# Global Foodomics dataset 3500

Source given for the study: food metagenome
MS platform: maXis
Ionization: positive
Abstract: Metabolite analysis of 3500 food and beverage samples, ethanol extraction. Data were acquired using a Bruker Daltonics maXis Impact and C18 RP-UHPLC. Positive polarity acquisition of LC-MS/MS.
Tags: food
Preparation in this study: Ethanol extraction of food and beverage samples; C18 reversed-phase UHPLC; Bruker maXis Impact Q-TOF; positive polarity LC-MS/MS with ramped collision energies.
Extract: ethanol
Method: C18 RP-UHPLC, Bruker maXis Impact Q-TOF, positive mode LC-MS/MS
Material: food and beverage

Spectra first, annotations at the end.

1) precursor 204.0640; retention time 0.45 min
TALL, 33-100%	134.0586 [C8H8NO+ (loss of C3H2O2)] 159.0661 162.0534 [C9H8NO2+ (loss of C2H2O)]
MEDIUM, 8-33%	106.0638 [C7H8N+ (loss of C4H2O3)] 115.0527 [C9H7+ (loss of C2H3NO3)] 116.0477 [C8H6N+ (loss of C3H4O3)] 117.0546 130.0634 [C9H8N+ (loss of C2H2O3)] 131.0476 [C9H7O+ (loss of C2H3NO2)] 131.0710 133.0518 135.0613 158.0582 [C10H8NO+ (loss of CH2O2)] 160.0727 [C10H10NO+ (loss of CO2)]
2) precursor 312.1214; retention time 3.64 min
TALL, 33-100%	117.0306 [C8H5O+] 145.0269 [C9H5O2+] 177.0520 [C10H9O3+] 192.0651 [C10H10NO3+]
MEDIUM, 8-33%	89.0378 [C7H5+] 121.0639 [C8H9O+] 146.0288 149.0576 [C9H9O2+] 312.1227 [C18H18NO4+ precursor]
SHORT, 0-8%	81.0707 [C6H9+] 97.0599 103.0546 [C8H7+] 178.0549 237.1109
3) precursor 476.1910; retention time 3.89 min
TALL, 33-100%	177.0527 [C10H9O3+] 314.1364 [C18H20NO4+]
MEDIUM, 8-33%	121.0631 [C8H9O+] 145.0266 [C9H5O2+] 315.1380
SHORT, 0-8%	178.0572
4) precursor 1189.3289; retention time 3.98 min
TALL, 33-100%	287.0536 [C15H11O6+]
MEDIUM, 8-33%	288.0571 449.1076
5) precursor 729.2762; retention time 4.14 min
TALL, 33-100%	153.0525 [C8H9O3+] 307.0945 [C19H15O4+] 339.1228
MEDIUM, 8-33%	161.0595 [C10H9O2+] 167.0682 [C9H11O3+] 177.0526 [C10H9O3+] 187.0724 [C12H11O2+] 209.0785 308.0998 309.1093 [C19H17O4+] 340.1241 341.1370 342.1433 351.1224
6) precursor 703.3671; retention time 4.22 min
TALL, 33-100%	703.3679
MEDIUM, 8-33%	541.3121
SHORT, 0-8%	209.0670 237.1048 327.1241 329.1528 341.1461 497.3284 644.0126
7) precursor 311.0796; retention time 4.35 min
TALL, 33-100%	108.0428 [C6H6NO+] 156.0096 [C6H6NO2S+] 156.0750 [C6H10N3O2+]
MEDIUM, 8-33%	92.0481 [C6H6N+] 154.0594 [C6H8N3O2+] 173.0569 218.0214 [C6H8N3O4S+ (loss of C6H7N)] 245.1019 [C12H13N4O2+ (loss of H2O2S)] 311.0792 [C12H15N4O4S+ precursor]
SHORT, 0-8%	127.0489 [C5H7N2O2+] 141.0517 155.0670 157.0775 230.0785
8) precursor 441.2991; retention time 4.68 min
TALL, 33-100%	105.0684 [C8H9+] 119.0839 [C9H11+] 145.0999 [C11H13+] 147.1143 [C11H15+] 159.1157 [C12H15+] 161.1306 [C12H17+] 171.1145 [C13H15+] 173.1305 [C13H17+] 185.1314 [C14H17+] 187.1469 [C14H19+]
MEDIUM, 8-33%	131.0843 [C10H11+] 133.0985 [C10H13+] 135.1143 [C10H15+] 205.1573 [C14H21O+]
9) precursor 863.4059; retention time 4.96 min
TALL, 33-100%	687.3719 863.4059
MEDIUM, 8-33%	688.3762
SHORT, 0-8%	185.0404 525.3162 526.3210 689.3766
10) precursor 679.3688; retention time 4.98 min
TALL, 33-100%	187.1446 [C14H19+] 203.1775 [C15H23+] 205.1562 [C14H21O+] 393.3150 411.3256 [C28H43O2+] 421.3106 439.3188 457.3303 [C29H45O4+]
MEDIUM, 8-33%	173.1289 [C13H17+] 177.1635 [C13H21+] 189.1601 [C14H21+] 191.1416 [C13H19O+] 395.3292 [C28H43O+] 458.3366
11) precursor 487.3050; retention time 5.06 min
TALL, 33-100%	145.0993 [C11H13+] 159.1148 [C12H15+] 161.1305 [C12H17+] 173.1310 [C13H17+] 175.1467 [C13H19+] 187.1467 [C14H19+] 189.1264 [C13H17O+] 189.1628 [C14H21+] 191.1405 [C13H19O+]
MEDIUM, 8-33%	131.0838 [C10H11+] 163.1464 [C12H19+] 219.1367 [C14H19O2+] 377.2837 441.2977 [C28H41O4+ (loss of CH2O2)]
12) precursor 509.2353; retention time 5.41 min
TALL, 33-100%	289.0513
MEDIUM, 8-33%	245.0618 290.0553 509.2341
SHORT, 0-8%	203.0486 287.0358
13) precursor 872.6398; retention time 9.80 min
TALL, 33-100%	687.6278 688.6328
MEDIUM, 8-33%	123.0398 184.0716 689.6344
SHORT, 0-8%	137.0564 181.0846 193.0801 197.0757 209.0762 251.1259 [C14H19O4+] 350.2685 [C21H36NO3+] 381.1866 [C20H29O7+] 425.3950 [C27H53O3+]
14) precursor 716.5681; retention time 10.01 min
TALL, 33-100%	536.5040 [C34H66NO3+] 537.5074
MEDIUM, 8-33%	272.2571 [C16H34NO2+] 282.2777 [C18H36NO+] 538.5104 554.5146 [C34H68NO4+] 555.5162
SHORT, 0-8%	264.2670 [C18H34N+] 518.4938 [C34H64NO2+]
15) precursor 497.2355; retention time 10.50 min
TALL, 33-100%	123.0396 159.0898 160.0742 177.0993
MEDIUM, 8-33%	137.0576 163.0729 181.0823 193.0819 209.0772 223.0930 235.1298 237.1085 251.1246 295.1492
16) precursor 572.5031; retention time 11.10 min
TALL, 33-100%	137.0578 154.0845 [C8H12NO2+]
MEDIUM, 8-33%	123.0401 138.0618 237.1087 329.1571 572.5017 [C37H66NO3+ precursor]
SHORT, 0-8%	155.0893 181.0811 193.0828 197.0772 209.0768 255.1175 311.1470
17) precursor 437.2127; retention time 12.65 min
TALL, 33-100%	123.0398 165.0500 [C7H10NaO3+] 179.0653 [C8H12NaO3+] 193.0821 207.0987 209.0764 223.0928 237.1070 249.1092 277.1384 435.2355 437.2164
MEDIUM, 8-33%	205.0820 267.1167 [C12H20NaO5+]

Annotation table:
1 (204.0640): Composition C11H10NO3+; not identified further.
2 (312.1214): Composition C18H18NO4+; not identified further.
Candidates, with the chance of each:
N-trans-Feruloyloctopamine, COc1cc(C=CC(=O)NCC(O)c2ccc(O)cc2)ccc1O as [M+H-H2O]+ 30%
Feruloyl dehydrotyramine, COc1cc(C=CC(=O)NC=Cc2ccc(O)cc2)ccc1O as [M+H]+ (in silico) 3%
something else 67%
3 (476.1910): Ion C24H30NO9+, likely [M+H]+ of C24H29NO9; structure open. Class: Organooxygen compounds.
Candidates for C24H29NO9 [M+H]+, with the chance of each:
COc1cc(C=CC(=O)NCCc2ccc(O)cc2)ccc1OC1OC(CO)C(O)C(O)C1O 47%
N-feruloyl tyramine-4-O-glucoside, COc1cc(C=CC(=O)NCCc2ccc(OC3OC(CO)C(O)C(O)C3O)cc2)ccc1O 30%
something else 23%
4 (1189.3289): Composition C54H61O30+; not identified further. Class: Flavonoids.
Candidates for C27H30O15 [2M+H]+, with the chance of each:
kaempferol-3-O-rutinoside, CC1OC(OCC2OC(Oc3c(-c4ccc(O)cc4)oc4cc(O)cc(O)c4c3=O)C(O)C(O)C2O)C(O)C(O)C1O 18%
Kaempferol-7-O-neohesperidoside, CC1OC(OC2C(Oc3c(-c4ccc(O)cc4)oc4cc(O)cc(O)c4c3=O)OC(CO)C(O)C2O)C(O)C(O)C1O 5%
kaempferol 3-O-rhamnoside-7-O-glucoside, CC1OC(Oc2c(-c3ccc(O)cc3)oc3cc(OC4OC(CO)C(O)C(O)C4O)cc(O)c3c2=O)C(O)C(O)C1O 4%
Kaempferol 7-O-rutinoside, CC1OC(OCC2OC(Oc3cc(O)c4c(=O)c(O)c(-c5ccc(O)cc5)oc4c3)C(O)C(O)C2O)C(O)C(O)C1O 4%
Kaempferol-3-O-glucoside-3''-rhamnoside, CC1OC(OC2C(O)C(CO)OC(Oc3c(-c4ccc(O)cc4)oc4cc(O)cc(O)c4c3=O)C2O)C(O)C(O)C1O 3%
something else 66%
5 (729.2762): Composition C37H45O15+; not identified further.
6 (703.3671): No annotation.
7 (311.0796): C12H14N4O4S, seen as [M+H]+. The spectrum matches Sulfadimethoxine, n1c(NS(=O)(=O)c2ccc(N)cc2)cc(OC)nc1OC (MSI level 2). Alternative with the same formula: Sulfadoxine (COc1ncnc(NS(=O)(=O)c2ccc(N)cc2)c1OC). (Benzene and substituted derivatives)
8 (441.2991): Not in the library, but it fragments like Machaerogenin (CC1(CO)CC2C3=CCC4C5(C)CCC(O)C(C)(C)C5CCC4(C)C3(C)CCC23CC1OC3=O) offset by -30.0470 = -C2H6. 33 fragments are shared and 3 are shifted. Ion C28H41O4+, neutral C28H40O4. The formula is firmer than the structure.
9 (863.4059): Ion C42H64NaO17+, likely [M+Na]+ of C42H64O17; structure open.
Candidates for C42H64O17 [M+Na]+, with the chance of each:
CC1(C)CCC2(C(=O)OC3OC(CO)C(O)C(O)C3O)CCC3(C)C(=CCC4C5(C)CC(O)C(OC6OC(C(=O)O)C(O)C(O)C6O)C(C)(C(=O)O)C5CCC43C)C2C1 7%
CC1(C)CCC2(C(=O)OC3OC(CO)C(O)C(O)C3O)CCC3(C)C(=CCC4C5(C)CC(O)C(OC6OC(C(=O)O)C(O)C(O)C6O)C(C)(C=O)C5CCC43C)C2C1O (in silico) 5%
CC1CCC2(C(=O)OC3OC(CO)C(O)C(O)C3O)CCC3(C)C(=CCC4C5(C)CC(O)C(OC6OC(C(=O)O)C(O)C(O)C6O)C(C)(C=O)C5CCC43C)C2C1(C)O (in silico) 4%
something else 84%
10 (679.3688): Ion C36H55O12+, likely [M+H]+ of C36H54O12; structure open.
11 (487.3050): Composition C29H43O6+; not identified further.
12 (509.2353): Ion C24H38NaO10+, likely [M+Na]+ of C24H38O10; structure open.
13 (872.6398): Level 3: PS 42:2 | C48H90NO10P | [M+H]+.
14 (716.5681): Composition C40H78NO9+; not identified further. Class: Sphingolipids.
15 (497.2355): Unknown.
16 (572.5031): C37H65NO3, [M+H]+: FA 29:1 amide of dopamine or an isomer (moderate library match).
17 (437.2127): Ion C21H34NaO8+, likely [M+Na]+ of C21H34O8; structure open.
